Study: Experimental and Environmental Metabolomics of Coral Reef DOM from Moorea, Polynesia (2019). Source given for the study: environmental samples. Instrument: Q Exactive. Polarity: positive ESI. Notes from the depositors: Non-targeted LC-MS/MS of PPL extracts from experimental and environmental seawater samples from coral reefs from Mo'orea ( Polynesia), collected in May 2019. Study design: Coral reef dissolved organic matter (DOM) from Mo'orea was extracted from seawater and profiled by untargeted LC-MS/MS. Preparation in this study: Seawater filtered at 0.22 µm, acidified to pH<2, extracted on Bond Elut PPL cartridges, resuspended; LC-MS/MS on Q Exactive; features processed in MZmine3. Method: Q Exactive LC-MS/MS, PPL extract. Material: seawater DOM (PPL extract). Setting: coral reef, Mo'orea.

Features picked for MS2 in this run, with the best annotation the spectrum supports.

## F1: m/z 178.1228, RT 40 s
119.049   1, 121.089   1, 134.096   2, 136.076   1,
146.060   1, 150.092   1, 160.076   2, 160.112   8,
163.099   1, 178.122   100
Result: Likely formula C11H15NO ([M+H]+, ion C11H16NO+).
Candidates for C11H15NO [M+H]+, with the chance of each: 4-(5-ethyl-2-pyridinyl)butan-2-one, CCc1ccc(CCC(C)=O)nc1, p=0.23; none of these, p=0.77
Fragment ions: 119.049 C8H7O+ loss of C3H9N; 121.089 C8H11N+•; 134.096 C9H12N+ loss of C2H4O; 136.076 C8H10NO+ loss of C3H6; 150.092 C9H12NO+ loss of C2H4; 160.112 C11H14N+ loss of H2O; 163.099 C10H13NO+•; 178.122 C11H16NO+ (precursor)

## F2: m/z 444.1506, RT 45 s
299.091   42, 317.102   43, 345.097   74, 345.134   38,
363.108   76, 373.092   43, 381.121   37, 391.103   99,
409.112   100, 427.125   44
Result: Likely formula C19H22O11 ([M+NH4]+, ion C19H26NO11+).
Fragment ions: 299.091 C17H15O5+; 317.102 C17H17O6+; 345.097 C18H17O7+ loss of CH9NO4; 363.108 C18H19O8+ loss of CH7NO3; 373.092 C19H17O8+ loss of H9NO3; 391.103 C19H19O9+ loss of 2 H2O + NH3; 409.112 C19H21O10+ loss of H2O + NH3

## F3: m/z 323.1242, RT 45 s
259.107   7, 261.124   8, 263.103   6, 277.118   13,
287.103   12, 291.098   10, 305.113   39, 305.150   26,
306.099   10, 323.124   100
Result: Composition C15H19N2O6+; not identified further.
Fragment ions: 261.124 C14H17N2O3+ loss of CH2O3; 263.103 C13H15N2O4+ loss of C2H4O2; 277.118 C14H17N2O4+ loss of CH2O2; 287.103 C15H15N2O4+ loss of 2 H2O; 291.098 C14H15N2O5+ loss of CH4O; 305.113 C15H17N2O5+ loss of H2O; 323.124 C15H19N2O6+ (precursor)

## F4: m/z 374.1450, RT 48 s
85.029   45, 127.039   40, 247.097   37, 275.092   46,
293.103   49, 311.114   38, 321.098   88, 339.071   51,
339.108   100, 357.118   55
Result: Likely formula C16H20O9 ([M+NH4]+, ion C16H24NO9+).
Fragment ions: 85.029 C4H5O2+; 127.039 C6H7O3+; 247.097 C14H15O4+; 275.092 C15H15O5+ loss of CH9NO4; 293.103 C15H17O6+ loss of CH7NO3; 311.114 C15H19O7+ loss of CH5NO2; 321.098 C16H17O7+ loss of 2 H2O + NH3; 339.108 C16H19O8+ loss of H2O + NH3; 357.118 C16H21O9+ loss of NH3

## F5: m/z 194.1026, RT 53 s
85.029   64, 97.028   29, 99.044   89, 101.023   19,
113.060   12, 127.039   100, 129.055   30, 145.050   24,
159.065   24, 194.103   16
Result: Likely formula C7H12O5 ([M+NH4]+, ion C7H16NO5+).
Fragment ions: 85.029 C4H5O2+; 97.028 C5H5O2+ loss of C2H11NO3; 99.044 C5H7O2+ loss of C2H9NO3; 101.023 C4H5O3+ loss of C3H11NO2; 113.060 C6H9O2+ loss of CH7NO3; 127.039 C6H7O3+ loss of CH9NO2; 129.055 C6H9O3+ loss of CH7NO2; 145.050 C6H9O4+ loss of CH7NO; 159.065 C7H11O4+ loss of H2O + NH3; 194.103 C7H16NO5+ (precursor)

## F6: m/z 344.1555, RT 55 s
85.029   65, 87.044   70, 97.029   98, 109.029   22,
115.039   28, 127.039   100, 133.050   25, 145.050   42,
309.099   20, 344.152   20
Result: Likely formula C12H22O10 ([M+NH4]+, ion C12H26NO10+).
Fragment ions: 85.029 C4H5O2+; 87.044 C4H7O2+; 97.029 C5H5O2+; 109.029 C6H5O2+; 115.039 C5H7O3+; 127.039 C6H7O3+; 133.050 C5H9O4+; 145.050 C6H9O4+; 344.152 C12H26NO10+ (precursor)

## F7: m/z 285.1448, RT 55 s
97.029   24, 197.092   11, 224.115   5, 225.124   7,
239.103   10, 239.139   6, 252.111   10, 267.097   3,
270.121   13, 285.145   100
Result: Likely formula C13H20N2O5 ([M+H]+, ion C13H21N2O5+). Class: Carboxylic acids and derivatives.
Candidates for C13H20N2O5 [M+H]+, with the chance of each: Palythene, CC=CNC1=C(OC)C(=NCC(=O)O)CC(O)(CO)C1, p=0.31; none of these, p=0.69
Fragment ions: 97.029 C5H5O2+; 197.092 C9H13N2O3+ loss of C4H8O2; 224.115 C11H16N2O3+•; 225.124 C11H17N2O3+ loss of C2H4O2; 239.103 C11H15N2O4+ loss of C2H6O; 239.139 C12H19N2O3+ loss of CH2O2; 252.111 C12H16N2O4+•; 270.121 C12H18N2O5+•; 285.145 C13H21N2O5+ (precursor)

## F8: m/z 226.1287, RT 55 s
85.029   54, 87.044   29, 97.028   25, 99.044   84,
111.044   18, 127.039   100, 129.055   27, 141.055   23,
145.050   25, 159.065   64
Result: Likely formula C8H16O6 ([M+NH4]+, ion C8H20NO6+). Class: Organooxygen compounds.
Fragment ions: 85.029 C4H5O2+; 87.044 C4H7O2+; 97.028 C5H5O2+; 99.044 C5H7O2+; 111.044 C6H7O2+; 127.039 C6H7O3+ loss of C2H13NO3; 129.055 C6H9O3+ loss of C2H11NO3; 141.055 C7H9O3+ loss of CH11NO3; 145.050 C6H9O4+ loss of C2H11NO2; 159.065 C7H11O4+ loss of CH9NO2

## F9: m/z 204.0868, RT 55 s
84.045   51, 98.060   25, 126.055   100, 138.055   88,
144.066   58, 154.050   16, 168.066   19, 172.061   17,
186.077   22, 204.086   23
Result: Composition C8H14NO5+; not identified further.
Fragment ions: 84.045 C4H6NO+; 98.060 C5H8NO+; 126.055 C6H8NO2+ loss of C2H6O3; 138.055 C7H8NO2+ loss of CH6O3; 144.066 C6H10NO3+ loss of C2H4O2; 154.050 C7H8NO3+ loss of CH6O2; 168.066 C8H10NO3+ loss of 2 H2O; 172.061 C7H10NO4+ loss of CH4O; 186.077 C8H12NO4+ loss of H2O; 204.086 C8H14NO5+ (precursor)

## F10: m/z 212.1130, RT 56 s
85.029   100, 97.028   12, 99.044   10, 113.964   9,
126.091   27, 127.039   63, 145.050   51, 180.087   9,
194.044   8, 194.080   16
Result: Likely formula C7H14O6 ([M+NH4]+, ion C7H18NO6+).
Fragment ions: 85.029 C4H5O2+; 97.028 C5H5O2+; 99.044 C5H7O2+; 127.039 C6H7O3+ loss of CH11NO3; 145.050 C6H9O4+ loss of CH9NO2; 180.087 C6H14NO5+ loss of CH4O

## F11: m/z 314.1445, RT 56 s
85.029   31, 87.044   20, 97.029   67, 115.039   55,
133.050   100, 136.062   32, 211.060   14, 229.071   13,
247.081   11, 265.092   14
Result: Likely formula C11H20O9 ([M+NH4]+, ion C11H24NO9+).
Fragment ions: 85.029 C4H5O2+; 87.044 C4H7O2+; 97.029 C5H5O2+; 115.039 C5H7O3+; 133.050 C5H9O4+; 211.060 C10H11O5+; 229.071 C10H13O6+ loss of CH11NO3; 247.081 C10H15O7+ loss of CH9NO2; 265.092 C10H17O8+ loss of CH7NO

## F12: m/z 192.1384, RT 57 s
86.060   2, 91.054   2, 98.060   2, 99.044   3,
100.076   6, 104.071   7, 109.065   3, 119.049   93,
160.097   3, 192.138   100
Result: Composition C12H18NO+; not identified further. Class: Benzene and substituted derivatives.
Fragment ions: 100.076 C5H10NO+ loss of C7H8; 119.049 C8H7O+ loss of C4H11N; 192.138 C12H18NO+ (precursor)
